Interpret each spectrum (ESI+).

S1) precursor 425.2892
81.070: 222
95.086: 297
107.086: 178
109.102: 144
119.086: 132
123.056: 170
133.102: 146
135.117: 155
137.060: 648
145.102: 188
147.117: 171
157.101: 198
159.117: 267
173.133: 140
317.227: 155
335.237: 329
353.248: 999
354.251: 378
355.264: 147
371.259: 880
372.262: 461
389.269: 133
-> Best ion formula, uncertain: C24H41O6+. Class: Steroids and steroid derivatives. RT 3.6 min.
Fragment ions: 389.269: C24H37O4+ (loss of 2 H2O); 371.259: C24H35O3+ (loss of 3 H2O); 353.248: C24H33O2+ (loss of H8O4); 335.237: C24H31O+ (loss of H10O5); 173.133: C13H17+; 159.117: C12H15+; 157.101: C12H13+; 147.117: C11H15+; 145.102: C11H13+; 137.060: C8H9O2+; 135.117: C10H15+; 133.102: C10H13+; 119.086: C9H11+; 109.102: C8H13+; 107.086: C8H11+; 95.086: C7H11+; 81.070: C6H9+

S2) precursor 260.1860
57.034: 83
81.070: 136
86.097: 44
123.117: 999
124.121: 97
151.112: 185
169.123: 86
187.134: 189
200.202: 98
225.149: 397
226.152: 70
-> Ion formula C13H26NO4+; adduct and structure open. RT 3.6 min.
Fragment ions: 225.149: C13H21O3+ (loss of H2O + NH3); 187.134: C10H19O3+ (loss of C3H7NO); 169.123: C10H17O2+ (loss of C3H9NO2); 151.112: C10H15O+ (loss of C3H11NO3); 123.117: C9H15+ (loss of C4H11NO4); 81.070: C6H9+ (loss of C7H17NO4); 57.034: C3H5O+

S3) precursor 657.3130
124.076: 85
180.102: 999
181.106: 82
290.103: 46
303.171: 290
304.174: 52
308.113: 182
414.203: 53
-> No annotation. RT 3.6 min.

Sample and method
Organism or sample type: Mus musculus
Mass spectrometer: Q-Exactive
Run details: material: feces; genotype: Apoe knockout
Title: ApoEKO IHC mousegut
Accession: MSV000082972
